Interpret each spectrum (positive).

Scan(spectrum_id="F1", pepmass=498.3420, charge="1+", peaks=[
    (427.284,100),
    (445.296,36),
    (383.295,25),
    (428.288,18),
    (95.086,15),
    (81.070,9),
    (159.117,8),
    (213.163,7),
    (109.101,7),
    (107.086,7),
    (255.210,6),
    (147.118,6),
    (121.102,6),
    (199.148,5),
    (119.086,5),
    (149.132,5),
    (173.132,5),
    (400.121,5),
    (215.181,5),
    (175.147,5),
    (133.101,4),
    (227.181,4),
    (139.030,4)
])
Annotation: Likely formula C27H44O7 ([M+NH4]+, ion C27H48NO7+). Likely class: Steroids and steroid derivatives. Observed at 5.0 min.
Peak formulas, by exact mass: m/z 81.070 C6H9+; m/z 95.086 C7H11+; m/z 107.086 C8H11+; m/z 109.101 C8H13+; m/z 119.086 C9H11+; m/z 121.102 C9H13+; m/z 133.101 C10H13+; m/z 147.118 C11H15+; m/z 149.132 C11H17+; m/z 159.117 C12H15+; m/z 173.132 C13H17+; m/z 175.147 C13H19+; m/z 199.148 C15H19+; m/z 213.163 C16H21+; m/z 255.210 C19H27+; m/z 383.295 C26H39O2+; m/z 427.284 C27H39O4+ loss of H9NO3; m/z 445.296 C27H41O5+ loss of 2 H2O + NH3
Ranked candidates for C27H44O7 [M+NH4]+: CC(CCCC(C(=O)O)C(=O)O)C1CCC2C3C(O)CC4CC(O)CCC4(C)C3CC(O)C12C (in silico) (13%); other (87%)

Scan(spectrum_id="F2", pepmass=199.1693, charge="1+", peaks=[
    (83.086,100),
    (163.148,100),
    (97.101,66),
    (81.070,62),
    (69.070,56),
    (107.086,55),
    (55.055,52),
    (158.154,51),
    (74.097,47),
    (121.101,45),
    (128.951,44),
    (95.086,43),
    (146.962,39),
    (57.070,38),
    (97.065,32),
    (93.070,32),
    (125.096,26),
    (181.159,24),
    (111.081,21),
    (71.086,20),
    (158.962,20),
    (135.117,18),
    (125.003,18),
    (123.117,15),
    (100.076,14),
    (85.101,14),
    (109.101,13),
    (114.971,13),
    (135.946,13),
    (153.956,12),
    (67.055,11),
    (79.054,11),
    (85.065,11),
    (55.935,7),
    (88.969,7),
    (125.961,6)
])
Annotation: The ion is C12H23O2+. Observed at 5.2 min.
Peak formulas, by exact mass: m/z 55.055 C4H7+; m/z 57.070 C4H9+; m/z 67.055 C5H7+; m/z 69.070 C5H9+; m/z 71.086 C5H11+; m/z 79.054 C6H7+; m/z 81.070 C6H9+; m/z 83.086 C6H11+; m/z 85.065 C5H9O+; m/z 85.101 C6H13+; m/z 93.070 C7H9+; m/z 95.086 C7H11+; m/z 97.065 C6H9O+; m/z 97.101 C7H13+; m/z 107.086 C8H11+ loss of C4H12O2; m/z 109.101 C8H13+ loss of C4H10O2; m/z 111.081 C7H11O+ loss of C5H12O; m/z 121.101 C9H13+ loss of C3H10O2; m/z 123.117 C9H15+ loss of C3H8O2; m/z 125.096 C8H13O+ loss of C4H10O; m/z 135.117 C10H15+ loss of C2H8O2; m/z 163.148 C12H19+ loss of 2 H2O; m/z 181.159 C12H21O+ loss of H2O
Ranked candidates: 5-Dodecanolide, CCCCCCCC1CCCC(=O)O1 as [M+H]+ (9%); 3-hydroxylauric acid, CCCCCCCCCC(O)CC(=O)O as [M+H-H2O]+ (6%); 12-Hydroxy lauric acid, O=C(O)CCCCCCCCCCCO as [M+H-H2O]+ (4%); other (81%)

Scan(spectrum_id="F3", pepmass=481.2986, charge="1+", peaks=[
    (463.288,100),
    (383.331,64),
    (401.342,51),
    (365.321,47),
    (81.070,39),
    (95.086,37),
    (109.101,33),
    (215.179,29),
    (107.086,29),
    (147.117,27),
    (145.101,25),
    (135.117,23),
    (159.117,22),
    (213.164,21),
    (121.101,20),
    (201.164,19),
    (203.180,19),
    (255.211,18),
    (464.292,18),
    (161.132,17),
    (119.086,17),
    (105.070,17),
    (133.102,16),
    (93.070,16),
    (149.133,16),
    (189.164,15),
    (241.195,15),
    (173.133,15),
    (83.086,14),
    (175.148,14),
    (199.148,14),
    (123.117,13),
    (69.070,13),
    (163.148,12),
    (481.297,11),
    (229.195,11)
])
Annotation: Likely formula C27H48O7S ([M+H-2H2O]+, ion C27H45O5S+). Observed at 5.1 min.
Peak formulas, by exact mass: m/z 69.070 C5H9+; m/z 81.070 C6H9+; m/z 83.086 C6H11+; m/z 93.070 C7H9+; m/z 95.086 C7H11+; m/z 105.070 C8H9+; m/z 107.086 C8H11+; m/z 109.101 C8H13+; m/z 119.086 C9H11+; m/z 121.101 C9H13+; m/z 123.117 C9H15+; m/z 133.102 C10H13+; m/z 135.117 C10H15+; m/z 145.101 C11H13+; m/z 147.117 C11H15+; m/z 149.133 C11H17+; m/z 159.117 C12H15+; m/z 161.132 C12H17+; m/z 163.148 C12H19+; m/z 173.133 C13H17+; m/z 175.148 C13H19+; m/z 189.164 C14H21+; m/z 199.148 C15H19+; m/z 201.164 C15H21+; m/z 203.180 C15H23+; m/z 213.164 C16H21+; m/z 215.179 C16H23+; m/z 229.195 C17H25+; m/z 241.195 C18H25+; m/z 255.211 C19H27+; m/z 383.331 C27H43O+ loss of H2O4S; m/z 401.342 C27H45O2+ loss of SO3; m/z 463.288 C27H43O4S+ loss of H2O; m/z 481.297 precursor
Ranked candidates for C27H48O7S [M+H-2H2O]+: CC(CCCC(C)C1CCC2C3C(O)CC4CC(O)CCC4(C)C3CC(O)C12C)COS(=O)(=O)O (in silico) (10%); other (90%)

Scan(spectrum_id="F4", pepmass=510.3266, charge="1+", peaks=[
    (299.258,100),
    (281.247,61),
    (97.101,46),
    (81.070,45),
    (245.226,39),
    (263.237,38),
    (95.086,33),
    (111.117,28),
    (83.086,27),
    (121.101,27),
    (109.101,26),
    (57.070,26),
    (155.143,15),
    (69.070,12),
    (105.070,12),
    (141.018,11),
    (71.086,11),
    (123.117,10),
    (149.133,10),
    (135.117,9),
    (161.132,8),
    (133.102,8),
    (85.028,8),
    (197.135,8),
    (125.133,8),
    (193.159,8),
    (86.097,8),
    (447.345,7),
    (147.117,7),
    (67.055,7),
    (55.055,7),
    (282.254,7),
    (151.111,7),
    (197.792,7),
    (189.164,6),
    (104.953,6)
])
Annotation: Likely formula C24H44O10 ([M+NH4]+, ion C24H48NO10+). Observed at 5.1 min.
Peak formulas, by exact mass: m/z 55.055 C4H7+; m/z 57.070 C4H9+; m/z 67.055 C5H7+; m/z 69.070 C5H9+; m/z 71.086 C5H11+; m/z 81.070 C6H9+; m/z 83.086 C6H11+; m/z 85.028 C4H5O2+; m/z 95.086 C7H11+; m/z 97.101 C7H13+; m/z 105.070 C8H9+; m/z 109.101 C8H13+; m/z 111.117 C8H15+; m/z 121.101 C9H13+; m/z 123.117 C9H15+; m/z 125.133 C9H17+; m/z 133.102 C10H13+; m/z 135.117 C10H15+; m/z 141.018 C6H5O4+; m/z 147.117 C11H15+; m/z 149.133 C11H17+; m/z 155.143 C10H19O+; m/z 161.132 C12H17+; m/z 189.164 C14H21+; m/z 193.159 C13H21O+; m/z 245.226 C18H29+; m/z 263.237 C18H31O+; m/z 281.247 C18H33O2+; m/z 299.258 C18H35O3+

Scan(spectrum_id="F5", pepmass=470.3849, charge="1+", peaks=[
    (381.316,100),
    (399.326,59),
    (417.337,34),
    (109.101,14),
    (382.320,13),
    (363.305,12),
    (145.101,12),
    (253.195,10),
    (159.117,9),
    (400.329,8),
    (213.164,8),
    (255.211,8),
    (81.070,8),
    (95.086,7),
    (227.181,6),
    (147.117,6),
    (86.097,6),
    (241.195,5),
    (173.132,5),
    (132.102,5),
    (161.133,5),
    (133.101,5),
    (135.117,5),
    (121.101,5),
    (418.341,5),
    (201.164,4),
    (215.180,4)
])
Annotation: Likely formula C27H48O5 ([M+NH4]+, ion C27H52NO5+). Likely class: Steroids and steroid derivatives. Observed at 5.1 min.
Peak formulas, by exact mass: m/z 81.070 C6H9+; m/z 95.086 C7H11+; m/z 109.101 C8H13+; m/z 121.101 C9H13+; m/z 133.101 C10H13+; m/z 135.117 C10H15+; m/z 145.101 C11H13+; m/z 147.117 C11H15+; m/z 159.117 C12H15+; m/z 161.133 C12H17+; m/z 173.132 C13H17+; m/z 201.164 C15H21+; m/z 213.164 C16H21+; m/z 215.180 C16H23+; m/z 241.195 C18H25+; m/z 253.195 C19H25+; m/z 255.211 C19H27+; m/z 381.316 C27H41O+ loss of H11NO4; m/z 399.326 C27H43O2+ loss of H9NO3; m/z 417.337 C27H45O3+ loss of 2 H2O + NH3
Ranked candidates for C27H48O5 [M+NH4]+: 5beta-Bufol, CC(CCCC(C)(O)CO)C1CCC2C3C(O)CC4CC(O)CCC4(C)C3CC(O)C12C (14%); 5b-Cholestane-3a,7a,12a,24,25-pentol, CC(CCC(O)C(C)(C)O)C1CCC2C3C(O)CC4CC(O)CCC4(C)C3CC(O)C12C (8%); 5b-Cholestane-3a,7a,12a,23R,25-pentol, CC(CC(O)CC(C)(C)O)C1CCC2C3C(O)CC4CC(O)CCC4(C)C3CC(O)C12C (5%); 5beta-cholestane-3alpha,7alpha,12alpha,24,26-pentol, CC(CO)C(O)CCC(C)C1CCC2C3C(O)CC4CC(O)CCC4(C)C3CC(O)C12C (4%); other (69%)

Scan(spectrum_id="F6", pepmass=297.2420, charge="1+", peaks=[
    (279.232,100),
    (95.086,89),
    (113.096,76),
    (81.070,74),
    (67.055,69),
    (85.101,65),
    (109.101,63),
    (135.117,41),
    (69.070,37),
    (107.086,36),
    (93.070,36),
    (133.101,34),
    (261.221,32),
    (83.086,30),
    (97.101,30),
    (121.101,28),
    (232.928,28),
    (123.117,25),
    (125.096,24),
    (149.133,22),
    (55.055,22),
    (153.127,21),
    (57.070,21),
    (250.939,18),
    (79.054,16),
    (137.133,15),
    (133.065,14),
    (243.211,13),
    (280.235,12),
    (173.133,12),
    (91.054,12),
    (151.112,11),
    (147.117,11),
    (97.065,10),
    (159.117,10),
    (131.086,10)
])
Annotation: The ion is C18H33O3+. Observed at 5.1 min.
Peak formulas, by exact mass: m/z 55.055 C4H7+; m/z 57.070 C4H9+; m/z 67.055 C5H7+; m/z 69.070 C5H9+; m/z 79.054 C6H7+; m/z 81.070 C6H9+; m/z 83.086 C6H11+; m/z 85.101 C6H13+; m/z 91.054 C7H7+; m/z 93.070 C7H9+; m/z 95.086 C7H11+; m/z 97.065 C6H9O+; m/z 97.101 C7H13+; m/z 107.086 C8H11+; m/z 109.101 C8H13+; m/z 113.096 C7H13O+; m/z 121.101 C9H13+; m/z 123.117 C9H15+; m/z 125.096 C8H13O+; m/z 131.086 C10H11+; m/z 133.065 C9H9O+; m/z 133.101 C10H13+; m/z 135.117 C10H15+; m/z 137.133 C10H17+; m/z 147.117 C11H15+; m/z 149.133 C11H17+; m/z 151.112 C10H15O+; m/z 153.127 C10H17O+; m/z 159.117 C12H15+; m/z 243.211 C18H27+ loss of 3 H2O; m/z 261.221 C18H29O+ loss of 2 H2O; m/z 279.232 C18H31O2+ loss of H2O

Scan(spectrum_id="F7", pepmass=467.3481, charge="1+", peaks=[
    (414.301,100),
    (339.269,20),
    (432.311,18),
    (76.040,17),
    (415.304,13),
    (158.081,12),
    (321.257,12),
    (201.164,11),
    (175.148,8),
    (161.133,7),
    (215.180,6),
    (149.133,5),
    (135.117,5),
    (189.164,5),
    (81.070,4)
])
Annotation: C26H43NO5, [M+NH4]+: Glycoursodeoxycholic acid or an isomer (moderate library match). C1CC2C(C(O)CC3CC(O)CCC32C)C2CCC(C(C)CCC(=O)NCC(=O)O)C12C. Belongs to Lipids and lipid-like molecules / Steroids and steroid derivatives. Observed at 5.1 min.
Peak formulas, by exact mass: m/z 76.040 C2H6NO2+; m/z 81.070 C6H9+; m/z 149.133 C11H17+; m/z 158.081 C7H12NO3+; m/z 161.133 C12H17+; m/z 175.148 C13H19+; m/z 189.164 C14H21+; m/z 201.164 C15H21+; m/z 215.180 C16H23+; m/z 321.257 C24H33+; m/z 339.269 C24H35O+; m/z 414.301 C26H40NO3+ loss of 2 H2O + NH3; m/z 432.311 C26H42NO4+ loss of H2O + NH3

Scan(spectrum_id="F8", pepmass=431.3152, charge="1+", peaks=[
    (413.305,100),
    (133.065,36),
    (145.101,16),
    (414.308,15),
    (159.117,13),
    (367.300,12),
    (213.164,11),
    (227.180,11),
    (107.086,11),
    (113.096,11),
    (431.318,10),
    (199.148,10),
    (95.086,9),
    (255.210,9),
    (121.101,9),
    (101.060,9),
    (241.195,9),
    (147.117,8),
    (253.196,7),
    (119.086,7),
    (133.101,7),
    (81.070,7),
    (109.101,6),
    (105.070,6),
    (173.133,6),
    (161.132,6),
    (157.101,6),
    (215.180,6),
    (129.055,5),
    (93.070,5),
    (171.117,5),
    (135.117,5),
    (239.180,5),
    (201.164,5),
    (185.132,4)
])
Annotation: The ion is C27H43O4+. Likely class: Steroids and steroid derivatives. Observed at 5.2 min.
Peak formulas, by exact mass: m/z 81.070 C6H9+; m/z 93.070 C7H9+; m/z 95.086 C7H11+; m/z 101.060 C5H9O2+; m/z 105.070 C8H9+; m/z 107.086 C8H11+; m/z 109.101 C8H13+; m/z 113.096 C7H13O+; m/z 119.086 C9H11+; m/z 121.101 C9H13+; m/z 129.055 C6H9O3+; m/z 133.065 C9H9O+; m/z 133.101 C10H13+; m/z 135.117 C10H15+; m/z 145.101 C11H13+; m/z 147.117 C11H15+; m/z 157.101 C12H13+; m/z 159.117 C12H15+; m/z 161.132 C12H17+; m/z 171.117 C13H15+; m/z 173.133 C13H17+; m/z 185.132 C14H17+; m/z 199.148 C15H19+; m/z 201.164 C15H21+; m/z 213.164 C16H21+; m/z 215.180 C16H23+; m/z 227.180 C17H23+; m/z 239.180 C18H23+; m/z 241.195 C18H25+; m/z 253.196 C19H25+; m/z 255.210 C19H27+; m/z 367.300 C26H39O+ loss of CH2O2 + H2O; m/z 413.305 C27H41O3+ loss of H2O; m/z 431.318 precursor

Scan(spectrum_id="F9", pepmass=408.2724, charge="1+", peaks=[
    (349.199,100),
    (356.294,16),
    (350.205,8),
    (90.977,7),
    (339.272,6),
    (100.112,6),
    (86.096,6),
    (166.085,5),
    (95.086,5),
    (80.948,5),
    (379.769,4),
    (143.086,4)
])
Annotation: The ion is C21H39NNaO5+. Another ion of the same compound would help confirm this. Observed at 5.1 min.
Peak formulas, by exact mass: m/z 86.096 C5H12N+; m/z 95.086 C7H11+; m/z 100.112 C6H14N+; m/z 143.086 C11H11+; m/z 349.199 C18H30NaO5+ loss of C3H9N

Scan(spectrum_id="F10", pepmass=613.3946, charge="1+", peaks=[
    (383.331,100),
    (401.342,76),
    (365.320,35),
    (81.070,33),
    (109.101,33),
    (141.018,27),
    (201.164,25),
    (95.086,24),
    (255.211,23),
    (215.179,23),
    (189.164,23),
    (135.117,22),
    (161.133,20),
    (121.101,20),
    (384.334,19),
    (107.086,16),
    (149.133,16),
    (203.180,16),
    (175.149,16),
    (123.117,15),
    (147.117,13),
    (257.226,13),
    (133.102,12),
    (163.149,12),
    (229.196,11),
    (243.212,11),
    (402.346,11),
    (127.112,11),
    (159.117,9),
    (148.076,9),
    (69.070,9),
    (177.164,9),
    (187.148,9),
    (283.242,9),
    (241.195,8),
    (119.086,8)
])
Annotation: The ion is C33H57O10+. Likely class: Steroids and steroid derivatives. Observed at 5.0 min.
Peak formulas, by exact mass: m/z 69.070 C5H9+; m/z 81.070 C6H9+; m/z 95.086 C7H11+; m/z 107.086 C8H11+; m/z 109.101 C8H13+; m/z 119.086 C9H11+; m/z 121.101 C9H13+; m/z 123.117 C9H15+; m/z 127.112 C8H15O+; m/z 133.102 C10H13+; m/z 135.117 C10H15+; m/z 141.018 C6H5O4+; m/z 147.117 C11H15+; m/z 149.133 C11H17+; m/z 159.117 C12H15+; m/z 161.133 C12H17+; m/z 163.149 C12H19+; m/z 175.149 C13H19+; m/z 177.164 C13H21+; m/z 187.148 C14H19+; m/z 189.164 C14H21+; m/z 201.164 C15H21+; m/z 203.180 C15H23+; m/z 215.179 C16H23+; m/z 229.196 C17H25+; m/z 241.195 C18H25+; m/z 243.212 C18H27+; m/z 255.211 C19H27+; m/z 257.226 C19H29+; m/z 283.242 C21H31+; m/z 383.331 C27H43O+; m/z 401.342 C27H45O2+

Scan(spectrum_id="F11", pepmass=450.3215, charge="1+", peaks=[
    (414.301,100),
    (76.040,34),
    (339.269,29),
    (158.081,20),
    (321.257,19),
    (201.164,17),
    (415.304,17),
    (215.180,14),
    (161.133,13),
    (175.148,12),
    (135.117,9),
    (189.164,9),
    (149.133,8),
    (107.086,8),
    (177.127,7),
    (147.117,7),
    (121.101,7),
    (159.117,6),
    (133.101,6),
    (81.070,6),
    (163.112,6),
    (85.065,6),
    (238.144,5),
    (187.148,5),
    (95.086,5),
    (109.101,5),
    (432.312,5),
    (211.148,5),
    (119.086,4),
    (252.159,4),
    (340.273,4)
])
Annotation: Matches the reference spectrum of Glycoursodeoxycholic acid. Formula C26H43NO5, ion [M+H]+, structure CC(CCC(=O)NCC(=O)O)C1CCC2C3C(O)CC4CC(O)CCC4(C)C3CCC12C. The spectrum does not separate it from glycodeoxycholic acid (CC(CCC(=O)NCC(=O)O)C1CCC2C3CCC4CC(O)CCC4(C)C3CC(O)C12C). Observed at 5.1 min.
Peak formulas, by exact mass: m/z 76.040 C2H6NO2+; m/z 81.070 C6H9+; m/z 85.065 C5H9O+; m/z 95.086 C7H11+; m/z 107.086 C8H11+; m/z 109.101 C8H13+; m/z 119.086 C9H11+; m/z 121.101 C9H13+; m/z 133.101 C10H13+; m/z 135.117 C10H15+; m/z 147.117 C11H15+; m/z 149.133 C11H17+; m/z 158.081 C7H12NO3+; m/z 159.117 C12H15+; m/z 161.133 C12H17+; m/z 163.112 C11H15O+; m/z 175.148 C13H19+; m/z 177.127 C12H17O+; m/z 187.148 C14H19+; m/z 189.164 C14H21+; m/z 201.164 C15H21+; m/z 211.148 C16H19+; m/z 215.180 C16H23+; m/z 238.144 C13H20NO3+; m/z 252.159 C14H22NO3+; m/z 321.257 C24H33+; m/z 339.269 C24H35O+; m/z 414.301 C26H40NO3+ loss of 2 H2O; m/z 432.312 C26H42NO4+ loss of H2O

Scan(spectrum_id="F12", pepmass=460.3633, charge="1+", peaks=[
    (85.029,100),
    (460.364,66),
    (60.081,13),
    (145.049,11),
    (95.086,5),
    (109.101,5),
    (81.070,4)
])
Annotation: Fragments are those of a acylcarnitine. Mass fits CAR 18:0;O2, C25H49NO6, as [M+H]+. Observed at 5.2 min.
Peak formulas, by exact mass: m/z 60.081 C3H10N+; m/z 81.070 C6H9+; m/z 85.029 C4H5O2+; m/z 95.086 C7H11+; m/z 109.101 C8H13+; m/z 145.049 C6H9O4+; m/z 460.364 precursor

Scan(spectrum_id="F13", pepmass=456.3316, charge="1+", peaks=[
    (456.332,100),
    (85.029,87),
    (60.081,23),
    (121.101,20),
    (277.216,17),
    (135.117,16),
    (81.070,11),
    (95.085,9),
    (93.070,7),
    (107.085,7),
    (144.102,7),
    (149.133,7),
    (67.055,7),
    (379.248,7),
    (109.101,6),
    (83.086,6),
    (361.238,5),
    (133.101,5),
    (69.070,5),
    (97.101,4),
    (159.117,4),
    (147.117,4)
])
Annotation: Level 3: CAR 18:2;O2 | C25H45NO6 | [M+H]+. Observed at 5.2 min.
Peak formulas, by exact mass: m/z 60.081 C3H10N+; m/z 67.055 C5H7+; m/z 69.070 C5H9+; m/z 81.070 C6H9+; m/z 83.086 C6H11+; m/z 85.029 C4H5O2+; m/z 93.070 C7H9+; m/z 95.085 C7H11+; m/z 97.101 C7H13+; m/z 107.085 C8H11+; m/z 109.101 C8H13+; m/z 121.101 C9H13+; m/z 133.101 C10H13+; m/z 135.117 C10H15+; m/z 144.102 C7H14NO2+; m/z 147.117 C11H15+; m/z 149.133 C11H17+; m/z 159.117 C12H15+; m/z 277.216 C18H29O2+; m/z 361.238 C22H33O4+ loss of C3H13NO2; m/z 379.248 C22H35O5+ loss of C3H11NO; m/z 456.332 precursor

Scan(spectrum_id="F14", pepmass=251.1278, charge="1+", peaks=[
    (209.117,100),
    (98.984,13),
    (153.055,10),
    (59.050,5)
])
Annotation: The ion is C14H19O4+. Observed at 5.2 min.
Peak formulas, by exact mass: m/z 59.050 C3H7O+; m/z 153.055 C8H9O3+ loss of C6H10O; m/z 209.117 C12H17O3+ loss of C2H2O
Ranked candidates: CCCCCc1oc(CCC(=O)O)c(C(=O)O)c1C as [M+H-H2O]+ (12%); (7-methoxy-2,2-dimethyl-3,4-dihydrochromen-6-yl) acetate, COc1cc2c(cc1OC(C)=O)CCC(C)(C)O2 as [M+H]+ (10%); other (78%)

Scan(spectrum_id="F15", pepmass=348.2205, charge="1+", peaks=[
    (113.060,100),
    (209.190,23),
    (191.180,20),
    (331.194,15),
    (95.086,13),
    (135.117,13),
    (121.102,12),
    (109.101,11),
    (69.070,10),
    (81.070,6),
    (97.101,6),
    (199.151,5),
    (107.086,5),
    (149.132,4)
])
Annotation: Tentative composition C17H34NO4S+. Observed at 5.2 min.
Peak formulas, by exact mass: m/z 69.070 C5H9+; m/z 81.070 C6H9+; m/z 95.086 C7H11+; m/z 97.101 C7H13+; m/z 107.086 C8H11+; m/z 109.101 C8H13+; m/z 113.060 C6H9O2+; m/z 121.102 C9H13+; m/z 135.117 C10H15+; m/z 149.132 C11H17+; m/z 191.180 C14H23+; m/z 199.151 C12H23S+; m/z 209.190 C14H25O+; m/z 331.194 C17H31O4S+ loss of NH3

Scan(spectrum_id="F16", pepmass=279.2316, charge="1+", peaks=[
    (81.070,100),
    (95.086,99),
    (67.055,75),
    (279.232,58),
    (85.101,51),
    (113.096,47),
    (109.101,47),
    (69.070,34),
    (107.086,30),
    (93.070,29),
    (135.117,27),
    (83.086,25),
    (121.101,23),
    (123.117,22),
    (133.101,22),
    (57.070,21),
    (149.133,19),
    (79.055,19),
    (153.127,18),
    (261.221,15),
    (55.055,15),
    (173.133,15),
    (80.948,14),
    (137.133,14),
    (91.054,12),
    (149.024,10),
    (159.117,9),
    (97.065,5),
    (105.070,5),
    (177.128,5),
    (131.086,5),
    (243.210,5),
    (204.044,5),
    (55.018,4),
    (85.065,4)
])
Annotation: The ion is C18H31O2+. Observed at 5.1 min.
Peak formulas, by exact mass: m/z 55.018 C3H3O+; m/z 55.055 C4H7+; m/z 57.070 C4H9+; m/z 67.055 C5H7+; m/z 69.070 C5H9+; m/z 79.055 C6H7+; m/z 81.070 C6H9+; m/z 83.086 C6H11+; m/z 85.065 C5H9O+; m/z 85.101 C6H13+; m/z 91.054 C7H7+; m/z 93.070 C7H9+; m/z 95.086 C7H11+; m/z 97.065 C6H9O+; m/z 105.070 C8H9+; m/z 107.086 C8H11+; m/z 109.101 C8H13+; m/z 113.096 C7H13O+; m/z 121.101 C9H13+; m/z 123.117 C9H15+; m/z 131.086 C10H11+; m/z 133.101 C10H13+; m/z 135.117 C10H15+; m/z 137.133 C10H17+; m/z 149.133 C11H17+; m/z 153.127 C10H17O+; m/z 177.128 C12H17O+; m/z 243.210 C18H27+ loss of 2 H2O; m/z 261.221 C18H29O+ loss of H2O; m/z 279.232 precursor

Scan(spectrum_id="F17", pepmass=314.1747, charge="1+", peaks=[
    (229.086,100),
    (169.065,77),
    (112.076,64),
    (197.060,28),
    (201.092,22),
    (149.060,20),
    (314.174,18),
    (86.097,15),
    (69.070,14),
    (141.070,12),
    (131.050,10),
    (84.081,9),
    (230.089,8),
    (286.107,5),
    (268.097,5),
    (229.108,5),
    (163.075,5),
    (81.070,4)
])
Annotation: The ion is C19H24NO3+. Likely class: Phenols. Observed at 5.1 min.
Peak formulas, by exact mass: m/z 69.070 C5H9+; m/z 81.070 C6H9+; m/z 84.081 C5H10N+; m/z 86.097 C5H12N+; m/z 112.076 C6H10NO+; m/z 131.050 C9H7O+; m/z 141.070 C11H9+; m/z 149.060 C9H9O2+; m/z 163.075 C10H11O2+; m/z 169.065 C12H9O+; m/z 197.060 C13H9O2+; m/z 201.092 C13H13O2+; m/z 229.086 C14H13O3+ loss of C5H11N; m/z 314.174 precursor

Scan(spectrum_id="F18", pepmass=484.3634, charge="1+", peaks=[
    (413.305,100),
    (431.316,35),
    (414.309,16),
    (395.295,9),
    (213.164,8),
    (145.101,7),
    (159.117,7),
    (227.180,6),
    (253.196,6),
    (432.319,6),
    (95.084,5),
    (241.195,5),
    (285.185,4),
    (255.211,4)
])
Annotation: [M+NH4]+ of C27H46O6: CC(CCCC(CO)C(=O)O)C1CCC2C3C(O)CC4CC(O)CCC4(C)C3CC(O)C12C, or an isomer much like it. Observed at 5.0 min.
Peak formulas, by exact mass: m/z 145.101 C11H13+; m/z 159.117 C12H15+; m/z 213.164 C16H21+; m/z 227.180 C17H23+; m/z 241.195 C18H25+; m/z 253.196 C19H25+; m/z 255.211 C19H27+; m/z 395.295 C27H39O2+ loss of H11NO4; m/z 413.305 C27H41O3+ loss of H9NO3; m/z 431.316 C27H43O4+ loss of 2 H2O + NH3
Ranked candidates for C27H46O6 [M+NH4]+: CC(CCC(O)C(C)C(=O)O)C1CCC2C3C(O)CC4CC(O)CCC4(C)C3CC(O)C12C (24%); CC(CCCC(CO)C(=O)O)C1CCC2C3C(O)CC4CC(O)CCC4(C)C3CC(O)C12C (13%); CC(CC(O)CC(C)C1CCC2C3C(O)CC4CC(O)CCC4(C)C3CC(O)C12C)C(=O)O (4%); CC(CCCC(C)C1CCC2C3C(O)CC4CC(O)C(O)CC4(C)C3CC(O)C12C)C(=O)O (3%); other (56%)

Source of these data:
Species: Homo sapiens
MS platform: Q Exactive
Preparation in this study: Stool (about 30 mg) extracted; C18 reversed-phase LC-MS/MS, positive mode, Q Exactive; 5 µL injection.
Material: feces
Clinical group: inflammatory bowel disease
Method: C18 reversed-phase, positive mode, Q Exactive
Title: SEED - Hyperbaric
Keywords: stool
Accession: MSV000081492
